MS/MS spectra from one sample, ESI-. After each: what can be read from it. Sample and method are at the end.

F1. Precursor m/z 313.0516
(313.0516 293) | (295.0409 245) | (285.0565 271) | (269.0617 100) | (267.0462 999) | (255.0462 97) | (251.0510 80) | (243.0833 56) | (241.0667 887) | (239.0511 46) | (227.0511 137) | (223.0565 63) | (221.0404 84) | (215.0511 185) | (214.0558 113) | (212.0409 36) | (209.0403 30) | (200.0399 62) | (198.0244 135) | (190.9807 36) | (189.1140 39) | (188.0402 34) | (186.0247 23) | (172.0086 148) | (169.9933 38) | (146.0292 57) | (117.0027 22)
Formula only (level 4): ion C8H13N2O11-; adduct uncertain. It comes off at 8.6 min. Energy setting: 35.
Peak assignments: m/z 313.0516 C8H13N2O11- precursor | m/z 295.0409 C8H11N2O10- | m/z 285.0565 C7H13N2O10- | m/z 269.0617 C7H13N2O9- | m/z 267.0462 C7H11N2O9- | m/z 255.0462 C6H11N2O9- | m/z 251.0510 C7H11N2O8- | m/z 241.0667 C6H13N2O8- | m/z 239.0511 C6H11N2O8- | m/z 227.0511 C5H11N2O8- | m/z 223.0565 C6H11N2O7- | m/z 221.0404 C6H9N2O7- | m/z 215.0511 C4H11N2O8- | m/z 214.0558 C5H12NO8- | m/z 200.0399 C4H10NO8- | m/z 198.0244 C4H8NO8- | m/z 172.0086 C2H6NO8-

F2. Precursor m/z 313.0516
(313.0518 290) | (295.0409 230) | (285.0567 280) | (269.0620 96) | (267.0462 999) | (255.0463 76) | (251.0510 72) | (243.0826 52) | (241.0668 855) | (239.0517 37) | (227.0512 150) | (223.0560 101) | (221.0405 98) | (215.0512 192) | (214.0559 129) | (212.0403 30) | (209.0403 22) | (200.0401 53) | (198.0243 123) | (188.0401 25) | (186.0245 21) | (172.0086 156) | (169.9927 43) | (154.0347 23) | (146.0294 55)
Precursor ion composition C8H13N2O11-; no structure assigned. It comes off at 7.8 min. Energy setting: 35.
Peak assignments: m/z 313.0518 C8H13N2O11- precursor | m/z 295.0409 C8H11N2O10- | m/z 285.0567 C7H13N2O10- | m/z 269.0620 C7H13N2O9- | m/z 267.0462 C7H11N2O9- | m/z 255.0463 C6H11N2O9- | m/z 251.0510 C7H11N2O8- | m/z 241.0668 C6H13N2O8- | m/z 227.0512 C5H11N2O8- | m/z 223.0560 C6H11N2O7- | m/z 221.0405 C6H9N2O7- | m/z 215.0512 C4H11N2O8- | m/z 214.0559 C5H12NO8- | m/z 200.0401 C4H10NO8- | m/z 198.0243 C4H8NO8- | m/z 172.0086 C2H6NO8-

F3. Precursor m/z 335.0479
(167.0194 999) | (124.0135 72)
Composition C10H7N8O6-; not identified further. Confidence 0.97. It comes off at 6.5 min. Energy setting: 35.

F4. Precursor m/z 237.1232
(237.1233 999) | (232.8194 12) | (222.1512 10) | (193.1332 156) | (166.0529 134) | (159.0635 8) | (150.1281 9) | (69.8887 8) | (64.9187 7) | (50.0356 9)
Tentative composition C12H17N2O3-. Confidence 0.89. It comes off at 24.7 min. Energy setting: 35.
Peak assignments: m/z 237.1233 C12H17N2O3- precursor | m/z 193.1332 C11H17N2O- | m/z 150.1281 C10H16N-

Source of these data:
Sample origin: Mus musculus
MS platform: Thermo Q Exactive Orbitrap
Preparation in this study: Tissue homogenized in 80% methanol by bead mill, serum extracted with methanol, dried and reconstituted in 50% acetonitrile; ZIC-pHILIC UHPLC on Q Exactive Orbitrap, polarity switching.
Run details: material: maternal serum; genotype: Akita diabetic dam; treatment: 13C-glucose infusion of dam for 3 hours; health: diabetic pregnancy (hyperglycemic); time: embryonic day 10
Dataset: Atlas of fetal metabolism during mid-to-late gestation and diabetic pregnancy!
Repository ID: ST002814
